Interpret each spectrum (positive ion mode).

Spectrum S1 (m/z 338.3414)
strong [25-100%] | 81.070 [C6H9+], 83.086 [C6H11+], 95.087 [C7H11+], 97.102 [C7H13+], 109.102 [C8H13+], 135.117 [C10H15+], 303.305 [C22H39+ (loss of H2O + NH3)], 321.321, 338.341 [C22H44NO+ precursor]
medium [5-25%] | 100.076 [C5H10NO+], 111.117 [C8H15+], 114.092 [C6H12NO+], 121.101 [C9H13+], 149.132 [C11H17+ (loss of C11H27NO)]
Call: Composition C22H44NO+; not identified further. Class: Fatty Acyls. It comes off at 7.7 min.

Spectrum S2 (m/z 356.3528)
strong [25-100%] | 81.070 [C6H9+], 83.086 [C6H11+], 95.086 [C7H11+], 97.102 [C7H13+], 321.315 [C22H41O+ (loss of H2O + NH3)], 338.341 [C22H44NO+ (loss of H2O)], 339.344
medium [5-25%] | 109.103 [C8H13+], 111.117 [C8H15+], 114.093 [C6H12NO+], 121.102 [C9H13+], 135.119 [C10H15+], 149.134 [C11H17+], 303.303 [C22H39+ (loss of 2 H2O + NH3)]
Call: Composition C22H46NO2+; not identified further. Class: Fatty Acyls. It comes off at 7.7 min.

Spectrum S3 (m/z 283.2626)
strong [25-100%] | 81.070 [C6H9+], 83.086 [C6H11+], 85.102 [C6H13+ (loss of C12H22O2)], 93.070 [C7H9+ (loss of C11H26O2)], 95.086 [C7H11+ (loss of C11H24O2)], 97.066 [C6H9O+ (loss of C12H26O)], 97.102 [C7H13+ (loss of C11H22O2)], 107.086 [C8H11+ (loss of C10H24O2)], 109.101 [C8H13+ (loss of C10H22O2)], 121.101 [C9H13+ (loss of C9H22O2)], 135.117 [C10H15+ (loss of C8H20O2)], 149.132 [C11H17+ (loss of C7H18O2)], 163.150, 247.242 [C18H31+ (loss of 2 H2O)]
Call: Composition C18H35O2+; not identified further. It comes off at 7.8 min.

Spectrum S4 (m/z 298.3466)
strong [25-100%] | 298.346 [C20H44N+ precursor]
medium [5-25%] | 186.222 [C12H28N+ (loss of C8H16)]
weak [0-5%] | 81.070, 83.086 [C6H11+], 85.103 [C6H13+], 95.086, 97.102 [C7H13+], 102.128 [C6H16N+ (loss of C14H28)], 109.101, 111.117 [C8H15+ (loss of C12H29N)], 123.092, 123.117, 187.225, 245.230
Call: Composition C20H44N+; not identified further. Class: Organonitrogen compounds. It comes off at 7.9 min.

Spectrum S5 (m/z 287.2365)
strong [25-100%] | 287.236 [C20H31O+ precursor]
medium [5-25%] | 95.086 [C7H11+ (loss of C13H20O)], 109.101 [C8H13+ (loss of C12H18O)], 135.080 [C9H11O+ (loss of C11H20)], 269.226 [C20H29+ (loss of H2O)], 271.242
weak [0-5%] | 81.070 [C6H9+], 119.086 [C9H11+ (loss of C11H20O)], 121.101 [C9H13+ (loss of C11H18O)], 123.117 [C9H15+ (loss of C11H16O)], 133.101 [C10H13+ (loss of C10H18O)], 147.119 [C11H15+ (loss of C9H16O)], 243.210 [C18H27+ (loss of C2H4O)], 270.229
Call: Composition C20H31O+; not identified further. It comes off at 8.3 min.

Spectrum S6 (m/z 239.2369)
strong [25-100%] | 81.070 [C6H9+ (loss of C10H22O)], 83.086 [C6H11+ (loss of C10H20O)], 85.102 [C6H13+ (loss of C10H18O)], 95.086 [C7H11+ (loss of C9H20O)], 109.101 [C8H13+ (loss of C8H18O)]
medium [5-25%] | 82.074, 96.090, 97.102 [C7H13+ (loss of C9H18O)], 123.117 [C9H15+ (loss of C7H16O)], 200.237
weak [0-5%] | 86.105, 93.070, 110.105, 111.117 [C8H15+ (loss of C8H16O)]
Call: Composition C16H31O+; not identified further. Class: Fatty Acyls. It comes off at 8.3 min.

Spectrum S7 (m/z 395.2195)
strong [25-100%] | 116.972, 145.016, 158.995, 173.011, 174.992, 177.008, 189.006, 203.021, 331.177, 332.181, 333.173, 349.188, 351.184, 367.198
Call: Not annotated. It comes off at 8.3 min.

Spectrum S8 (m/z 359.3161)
strong [25-100%] | 81.070 [C6H9+], 83.086 [C6H11+], 85.102 [C6H13+], 95.086 [C7H11+], 97.102 [C7H13+], 109.103 [C8H13+], 123.117 [C9H15+], 341.305 [C21H41O3+ (loss of H2O)], 342.308
medium [5-25%] | 89.061, 111.117 [C8H15+], 143.018, 267.268 [C18H35O+ (loss of C3H8O3)], 285.283
Call: Tentative: MG 18:0 (C21H42O4, [M+H]+). Compound class: monoacylglycerol. It comes off at 8.4 min.

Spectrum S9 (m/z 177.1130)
strong [25-100%] | 91.055 [C7H7+ (loss of C2H6N4)], 95.061 [C5H7N2+ (loss of C4H6N2)], 110.072 [C5H8N3+ (loss of C4H5N)], 119.049, 136.087 [C7H10N3+ (loss of C2H3N)], 137.082 [C6H9N4+ (loss of C3H4)], 177.113 [C9H13N4+ precursor]
medium [5-25%] | 97.077 [C5H9N2+ (loss of C4H4N2)], 109.076 [C6H9N2+ (loss of C3H4N2)], 111.093 [C6H11N2+ (loss of C3H2N2)], 134.071 [C7H8N3+ (loss of C2H5N)], 135.068 [C6H7N4+ (loss of C3H6)], 155.975, 161.084
Call: Composition C9H13N4+; not identified further. It comes off at 9.0 min.

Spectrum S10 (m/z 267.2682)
strong [25-100%] | 81.070 [C6H9+ (loss of C12H26O)], 83.086 [C6H11+ (loss of C12H24O)], 85.103 [C6H13+ (loss of C12H22O)], 95.086 [C7H11+ (loss of C11H24O)], 97.102 [C7H13+ (loss of C11H22O)], 109.102 [C8H13+ (loss of C10H22O)]
medium [5-25%] | 87.045, 96.090, 98.986, 103.077, 111.117 [C8H15+ (loss of C10H20O)], 123.117 [C9H15+ (loss of C9H20O)], 137.134 [C10H17+ (loss of C8H18O)]
weak [0-5%] | 195.126
Call: Composition C18H35O+; not identified further. Class: Fatty Acyls. It comes off at 9.0 min.
Structure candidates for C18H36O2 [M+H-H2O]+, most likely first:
  stearic acid, CCCCCCCCCCCCCCCCCC(=O)O (0.10)
  none of these (0.90)

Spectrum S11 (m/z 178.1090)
strong [25-100%] | 95.061 [C5H7N2+ (loss of C3H5N3)], 110.072 [C5H8N3+ (loss of C3H4N2)], 119.049, 136.087 [C7H10N3+ (loss of CH2N2)], 137.082 [C6H9N4+ (loss of C2H3N)], 178.109 [C8H12N5+ precursor]
medium [5-25%] | 97.076 [C5H9N2+ (loss of C3H3N3)], 109.076 [C6H9N2+ (loss of C2H3N3)], 111.092 [C6H11N2+ (loss of C2HN3)], 112.087 [C5H10N3+ (loss of C3H2N2)], 138.102 [C7H12N3+ (loss of CN2)], 139.098 [C6H11N4+ (loss of C2HN)], 161.082 [C8H9N4+ (loss of NH3)], 162.102
Call: Composition C8H12N5+; not identified further. It comes off at 9.1 min.

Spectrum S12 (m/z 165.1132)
strong [25-100%] | 83.061 [C4H7N2+ (loss of C4H6N2)], 109.076 [C6H9N2+ (loss of C2H4N2)], 122.071 [C6H8N3+ (loss of C2H5N)], 124.087 [C6H10N3+ (loss of C2H3N)], 125.082 [C5H9N4+ (loss of C3H4)], 148.087 [C8H10N3+ (loss of NH3)], 150.102, 165.113 [C8H13N4+ precursor]
medium [5-25%] | 97.076 [C5H9N2+ (loss of C3H4N2)], 98.072 [C4H8N3+ (loss of C4H5N)], 107.061 [C6H7N2+ (loss of C2H6N2)], 111.092 [C6H11N2+ (loss of C2H2N2)], 115.964, 123.092 [C7H11N2+ (loss of CH2N2)]
Call: Composition C8H13N4+; not identified further. It comes off at 9.1 min.

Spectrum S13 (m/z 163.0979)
strong [25-100%] | 81.045 [C4H5N2+ (loss of C4H6N2)], 122.072 [C6H8N3+ (loss of C2H3N)], 136.087 [C7H10N3+ (loss of HCN)], 163.098 [C8H11N4+ precursor]
medium [5-25%] | 82.053, 83.061 [C4H7N2+ (loss of C4H4N2)], 95.061 [C5H7N2+ (loss of C3H4N2)], 97.076 [C5H9N2+ (loss of C3H2N2)], 113.964, 121.076 [C7H9N2+ (loss of CH2N2)], 123.068 [C5H7N4+ (loss of C3H4)], 123.081, 124.087 [C6H10N3+ (loss of C2HN)], 148.089
Call: Composition C8H11N4+; not identified further. It comes off at 9.2 min.

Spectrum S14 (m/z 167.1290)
strong [25-100%] | 109.076 [C6H9N2+ (loss of C2H6N2)], 111.092 [C6H11N2+ (loss of C2H4N2)], 125.082 [C5H9N4+ (loss of C3H6)], 150.102 [C8H12N3+ (loss of NH3)], 167.129 [C8H15N4+ precursor]
medium [5-25%] | 83.061 [C4H7N2+ (loss of C4H8N2)], 84.081 [C5H10N+ (loss of C3H5N3)], 85.077 [C4H9N2+ (loss of C4H6N2)], 97.076 [C5H9N2+ (loss of C3H6N2)], 98.072 [C4H8N3+ (loss of C4H7N)], 110.072 [C5H8N3+ (loss of C3H7N)], 124.087 [C6H10N3+ (loss of C2H5N)], 125.107 [C7H13N2+ (loss of CH2N2)], 126.103 [C6H12N3+ (loss of C2H3N)]
Call: Ion C8H15N4+, likely [M+H]+ of C8H14N4; structure open. It comes off at 9.2 min.

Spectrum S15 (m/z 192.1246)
strong [25-100%] | 109.076 [C6H9N2+ (loss of C3H5N3)], 110.072 [C5H8N3+ (loss of C4H6N2)], 111.092 [C6H11N2+ (loss of C3H3N3)], 112.087 [C5H10N3+ (loss of C4H4N2)], 135.044, 136.087 [C7H10N3+ (loss of C2H4N2)], 150.105 [C8H12N3+ (loss of CH2N2)], 151.098 [C7H11N4+ (loss of C2H3N)], 192.124 [C9H14N5+ precursor]
medium [5-25%] | 111.080, 124.087 [C6H10N3+ (loss of C3H4N2)], 134.071 [C7H8N3+ (loss of C2H6N2)], 149.084 [C7H9N4+ (loss of C2H5N)], 175.098 [C9H11N4+ (loss of NH3)]
Call: Composition C9H14N5+; not identified further. It comes off at 9.2 min.

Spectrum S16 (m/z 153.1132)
strong [25-100%] | 110.072 [C5H8N3+ (loss of C2H5N)], 111.092 [C6H11N2+ (loss of CH2N2)], 112.087 [C5H10N3+ (loss of C2H3N)], 136.087 [C7H10N3+ (loss of NH3)], 153.113 [C7H13N4+ precursor]
medium [5-25%] | 83.061 [C4H7N2+ (loss of C3H6N2)], 85.077 [C4H9N2+ (loss of C3H4N2)], 95.061 [C5H7N2+ (loss of C2H6N2)], 97.076 [C5H9N2+ (loss of C2H4N2)], 109.076 [C6H9N2+ (loss of CH4N2)], 111.080, 113.107 [C6H13N2+ (loss of CN2)], 114.103 [C5H12N3+ (loss of C2HN)], 126.103 [C6H12N3+ (loss of HCN)]
Call: Composition C7H13N4+; not identified further. It comes off at 9.3 min.

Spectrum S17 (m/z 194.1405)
strong [25-100%] | 85.077 [C4H9N2+ (loss of C5H7N3)], 109.076 [C6H9N2+ (loss of C3H7N3)], 110.072 [C5H8N3+ (loss of C4H8N2)], 111.092 [C6H11N2+ (loss of C3H5N3)], 112.087 [C5H10N3+ (loss of C4H6N2)], 124.087 [C6H10N3+ (loss of C3H6N2)], 135.044, 136.087 [C7H10N3+ (loss of C2H6N2)], 138.102 [C7H12N3+ (loss of C2H4N2)], 151.100 [C7H11N4+ (loss of C2H5N)], 152.120 [C8H14N3+ (loss of CH2N2)], 153.115 [C7H13N4+ (loss of C2H3N)], 177.114, 194.143 [C9H16N5+ precursor]
Call: Composition C9H16N5+; not identified further. It comes off at 9.4 min.

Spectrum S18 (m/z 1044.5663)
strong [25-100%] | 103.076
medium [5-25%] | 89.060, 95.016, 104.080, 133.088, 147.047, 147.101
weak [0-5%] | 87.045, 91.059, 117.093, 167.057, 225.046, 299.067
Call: Unassigned. It comes off at 9.5 min.

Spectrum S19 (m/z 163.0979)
strong [25-100%] | 81.045 [C4H5N2+ (loss of C4H6N2)], 122.071 [C6H8N3+ (loss of C2H3N)], 123.079, 136.087 [C7H10N3+ (loss of HCN)], 163.098 [C8H11N4+ precursor]
medium [5-25%] | 82.053, 83.061 [C4H7N2+ (loss of C4H4N2)], 95.061 [C5H7N2+ (loss of C3H4N2)], 97.076 [C5H9N2+ (loss of C3H2N2)], 121.076 [C7H9N2+ (loss of CH2N2)], 123.067 [C5H7N4+ (loss of C3H4)], 124.087 [C6H10N3+ (loss of C2HN)], 140.082, 148.086
Call: Composition C8H11N4+; not identified further. It comes off at 9.5 min.

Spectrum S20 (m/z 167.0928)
strong [25-100%] | 125.082 [C5H9N4+ (loss of C2H2O)]
medium [5-25%] | 109.076 [C6H9N2+ (loss of CH2N2O)], 111.092 [C6H11N2+ (loss of CN2O)], 124.087 [C6H10N3+ (loss of HNCO)], 126.086, 150.102, 167.092 [C7H11N4O+ precursor]
weak [0-5%] | 83.061, 85.076, 97.076, 98.072, 122.071, 125.107, 126.102
Call: Ion C7H11N4O+, likely [M+H]+ of C7H10N4O; structure open. Class: Organonitrogen compounds. It comes off at 9.6 min.
Structure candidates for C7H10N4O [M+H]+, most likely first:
  CC(=O)Nc1nc(C)nc(C)n1 (in silico) (0.06)
  CC(=O)Nc1nnc(C)c(C)n1 (in silico) (0.05)
  N-[6-(methylamino)pyrimidin-4-yl]acetamide, CNc1cc(NC(C)=O)ncn1 (0.04)
  none of these (0.85)

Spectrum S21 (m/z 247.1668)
strong [25-100%] | 124.087 [C6H10N3+ (loss of C6H9N3)]
medium [5-25%] | 97.076 [C5H9N2+ (loss of C7H10N4)], 110.072 [C5H8N3+ (loss of C7H11N3)], 112.087 [C5H10N3+ (loss of C7H9N3)], 125.092, 137.082 [C6H9N4+ (loss of C6H10N2)], 148.087 [C8H10N3+ (loss of C4H9N3)], 161.082 [C8H9N4+ (loss of C4H10N2)], 165.113 [C8H13N4+ (loss of C4H6N2)], 179.092, 206.141 [C10H16N5+ (loss of C2H3N)], 220.119, 247.167 [C12H19N6+ precursor]
weak [0-5%] | 136.087 [C7H10N3+ (loss of C5H9N3)]
Call: Composition C12H19N6+; not identified further. It comes off at 9.6 min.

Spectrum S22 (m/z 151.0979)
strong [25-100%] | 109.076 [C6H9N2+ (loss of CH2N2)], 110.072 [C5H8N3+ (loss of C2H3N)], 111.079, 112.088 [C5H10N3+ (loss of C2HN)], 151.098 [C7H11N4+ precursor]
medium [5-25%] | 83.061 [C4H7N2+ (loss of C3H4N2)], 95.061 [C5H7N2+ (loss of C2H4N2)], 97.076 [C5H9N2+ (loss of C2H2N2)], 111.091 [C6H11N2+ (loss of CN2)], 122.071 [C6H8N3+ (loss of CH3N)], 124.087 [C6H10N3+ (loss of HCN)], 134.071 [C7H8N3+ (loss of NH3)], 135.092, 136.087
Call: Composition C7H11N4+; not identified further. It comes off at 9.7 min.

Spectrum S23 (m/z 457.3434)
strong [25-100%] | 120.966, 233.091 [C8H19NaO4P+], 345.216 [C16H35NaO4P+ (loss of C8H16)], 457.341 [C24H51NaO4P+ precursor]
medium [5-25%] | 234.098, 346.220
weak [0-5%] | 85.077, 119.087, 233.070, 345.177
Call: C24H51O4P, seen as [M+Na]+. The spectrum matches Tris(2-ethylhexyl)phosphate, CCCCC(CC)COP(=O)(OCC(CC)CCCC)OCC(CC)CCCC (MSI level 2). It comes off at 9.7 min.

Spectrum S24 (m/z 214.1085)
strong [25-100%] | 132.056 [C7H6N3+ (loss of C4H6N2)], 134.071 [C7H8N3+ (loss of C4H4N2)], 173.082 [C9H9N4+ (loss of C2H3N)], 174.079 [C8H8N5+ (loss of C3H4)], 174.092, 175.100 [C9H11N4+ (loss of C2HN)], 214.108 [C11H12N5+ precursor]
medium [5-25%] | 120.057 [C6H6N3+ (loss of C5H6N2)], 122.072 [C6H8N3+ (loss of C5H4N2)], 133.065, 146.073 [C8H8N3+ (loss of C3H4N2)], 147.067 [C7H7N4+ (loss of C4H5N)], 187.098 [C10H11N4+ (loss of HCN)], 188.096
Call: Composition C11H12N5+; not identified further. It comes off at 9.9 min.

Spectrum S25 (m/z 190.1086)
strong [25-100%] | 148.087 [C8H10N3+ (loss of CH2N2)], 149.082 [C7H9N4+ (loss of C2H3N)], 190.108 [C9H12N5+ precursor]
medium [5-25%] | 80.050 [C5H6N+ (loss of C4H6N4)], 107.061 [C6H7N2+ (loss of C3H5N3)], 108.056 [C5H6N3+ (loss of C4H6N2)], 109.076 [C6H9N2+ (loss of C3H3N3)], 110.072 [C5H8N3+ (loss of C4H4N2)], 122.071 [C6H8N3+ (loss of C3H4N2)], 124.087 [C6H10N3+ (loss of C3H2N2)], 150.089, 150.102 [C8H12N3+ (loss of CN2)], 163.098 [C8H11N4+ (loss of HCN)], 173.082 [C9H9N4+ (loss of NH3)]
Call: Composition C9H12N5+; not identified further. It comes off at 10.0 min.

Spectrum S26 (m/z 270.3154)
strong [25-100%] | 270.315 [C18H40N+ precursor]
medium [5-25%] | 186.221 [C12H28N+ (loss of C6H12)]
weak [0-5%] | 85.102 [C6H13+ (loss of C12H27N)], 102.128 [C6H16N+ (loss of C12H24)], 184.205 [C12H26N+ (loss of C6H14)], 187.225
Call: Composition C18H40N+; not identified further. Class: Organonitrogen compounds. It comes off at 10.2 min.

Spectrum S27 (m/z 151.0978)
strong [25-100%] | 109.076 [C6H9N2+ (loss of CH2N2)], 110.072 [C5H8N3+ (loss of C2H3N)], 111.079, 151.098 [C7H11N4+ precursor]
medium [5-25%] | 83.061 [C4H7N2+ (loss of C3H4N2)], 95.061 [C5H7N2+ (loss of C2H4N2)], 97.076 [C5H9N2+ (loss of C2H2N2)], 111.091 [C6H11N2+ (loss of CN2)], 112.088 [C5H10N3+ (loss of C2HN)], 122.072 [C6H8N3+ (loss of CH3N)], 124.087 [C6H10N3+ (loss of HCN)], 134.071 [C7H8N3+ (loss of NH3)], 135.092, 136.087
Call: Composition C7H11N4+; not identified further. It comes off at 10.3 min.

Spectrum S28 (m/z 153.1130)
strong [25-100%] | 95.061 [C5H7N2+ (loss of C2H6N2)], 110.072 [C5H8N3+ (loss of C2H5N)], 111.080, 111.092 [C6H11N2+ (loss of CH2N2)], 112.087 [C5H10N3+ (loss of C2H3N)], 136.087 [C7H10N3+ (loss of NH3)], 153.113 [C7H13N4+ precursor]
medium [5-25%] | 83.061 [C4H7N2+ (loss of C3H6N2)], 85.077 [C4H9N2+ (loss of C3H4N2)], 97.076 [C5H9N2+ (loss of C2H4N2)], 109.076 [C6H9N2+ (loss of CH4N2)], 114.103 [C5H12N3+ (loss of C2HN)], 137.107, 138.102
Call: Composition C7H13N4+; not identified further. It comes off at 10.4 min.

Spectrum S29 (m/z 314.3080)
strong [25-100%] | 268.300 [C18H38N+ (loss of CH2O2)], 314.305 [C19H40NO2+ precursor]
medium [5-25%] | 89.060, 103.076 [C5H11O2+], 133.088, 269.304, 297.194
weak [0-5%] | 110.073, 134.072, 147.102, 149.061, 177.115, 184.208 [C12H26N+ (loss of C7H14O2)], 198.224 [C13H28N+ (loss of C6H12O2)]
Call: Ion C19H40NO2+, likely [M+H]+ of C19H39NO2; structure open. Class: Carboxylic acids and derivatives. It comes off at 10.5 min.
Structure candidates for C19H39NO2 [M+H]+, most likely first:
  CCCCCCCCCCCCCNC(C(=O)O)C(C)CC (0.13)
  CCCCCCCCCCCCNC(CCCCC)C(=O)O (in silico) (0.04)
  CCCCCCCCCCCC(NCCCCCC)C(=O)O (in silico) (0.04)
  2-(heptadecylamino)acetic acid, CCCCCCCCCCCCCCCCCNCC(=O)O (0.03)
  none of these (0.76)

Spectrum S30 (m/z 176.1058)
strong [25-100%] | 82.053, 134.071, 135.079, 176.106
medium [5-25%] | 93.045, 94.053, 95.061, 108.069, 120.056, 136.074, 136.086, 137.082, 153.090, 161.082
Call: No annotation. It comes off at 10.5 min.

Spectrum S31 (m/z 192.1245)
strong [25-100%] | 109.076 [C6H9N2+ (loss of C3H5N3)], 110.072 [C5H8N3+ (loss of C4H6N2)], 112.087 [C5H10N3+ (loss of C4H4N2)], 136.087 [C7H10N3+ (loss of C2H4N2)], 149.082 [C7H9N4+ (loss of C2H5N)], 150.104 [C8H12N3+ (loss of CH2N2)], 151.097 [C7H11N4+ (loss of C2H3N)], 175.098 [C9H11N4+ (loss of NH3)], 192.124 [C9H14N5+ precursor]
medium [5-25%] | 83.061 [C4H7N2+ (loss of C5H7N3)], 111.080, 111.092 [C6H11N2+ (loss of C3H3N3)], 124.087 [C6H10N3+ (loss of C3H4N2)], 134.071 [C7H8N3+ (loss of C2H6N2)]
Call: Composition C9H14N5+; not identified further. It comes off at 10.6 min.

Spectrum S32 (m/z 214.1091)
strong [25-100%] | 132.056 [C7H6N3+ (loss of C4H6N2)], 134.071 [C7H8N3+ (loss of C4H4N2)], 147.067 [C7H7N4+ (loss of C4H5N)], 173.082 [C9H9N4+ (loss of C2H3N)], 174.092, 175.100 [C9H11N4+ (loss of C2HN)], 214.109 [C11H12N5+ precursor]
medium [5-25%] | 99.081, 116.144, 122.071 [C6H8N3+ (loss of C5H4N2)], 133.065, 146.071 [C8H8N3+ (loss of C3H4N2)], 174.079 [C8H8N5+ (loss of C3H4)], 188.095 [C9H10N5+ (loss of C2H2)]
Call: Composition C11H12N5+; not identified further. It comes off at 10.7 min.

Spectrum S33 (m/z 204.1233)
strong [25-100%] | 110.072 [C5H8N3+ (loss of C5H6N2)], 113.964, 122.071 [C6H8N3+ (loss of C4H6N2)], 124.087 [C6H10N3+ (loss of C4H4N2)], 136.088 [C7H10N3+ (loss of C3H4N2)], 161.082 [C8H9N4+ (loss of C2H5N)], 162.105 [C9H12N3+ (loss of CH2N2)], 163.100 [C8H11N4+ (loss of C2H3N)], 164.095 [C7H10N5+ (loss of C3H4)], 187.100, 204.124 [C10H14N5+ precursor]
medium [5-25%] | 95.061 [C5H7N2+ (loss of C5H7N3)], 148.089 [C8H10N3+ (loss of C2H4N2)], 177.113
Call: Composition C10H14N5+; not identified further. It comes off at 10.7 min.

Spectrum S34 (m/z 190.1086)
strong [25-100%] | 148.087 [C8H10N3+ (loss of CH2N2)], 149.082 [C7H9N4+ (loss of C2H3N)], 190.108 [C9H12N5+ precursor]
medium [5-25%] | 107.061 [C6H7N2+ (loss of C3H5N3)], 108.056 [C5H6N3+ (loss of C4H6N2)], 109.076 [C6H9N2+ (loss of C3H3N3)], 110.072 [C5H8N3+ (loss of C4H4N2)], 122.071 [C6H8N3+ (loss of C3H4N2)], 124.087 [C6H10N3+ (loss of C3H2N2)], 150.089, 150.103 [C8H12N3+ (loss of CN2)], 151.098 [C7H11N4+ (loss of C2HN)], 163.098 [C8H11N4+ (loss of HCN)], 173.082 [C9H9N4+ (loss of NH3)]
Call: Composition C9H12N5+; not identified further. It comes off at 10.7 min.

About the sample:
Species: Homo sapiens
MS platform: Q Exactive
Preparation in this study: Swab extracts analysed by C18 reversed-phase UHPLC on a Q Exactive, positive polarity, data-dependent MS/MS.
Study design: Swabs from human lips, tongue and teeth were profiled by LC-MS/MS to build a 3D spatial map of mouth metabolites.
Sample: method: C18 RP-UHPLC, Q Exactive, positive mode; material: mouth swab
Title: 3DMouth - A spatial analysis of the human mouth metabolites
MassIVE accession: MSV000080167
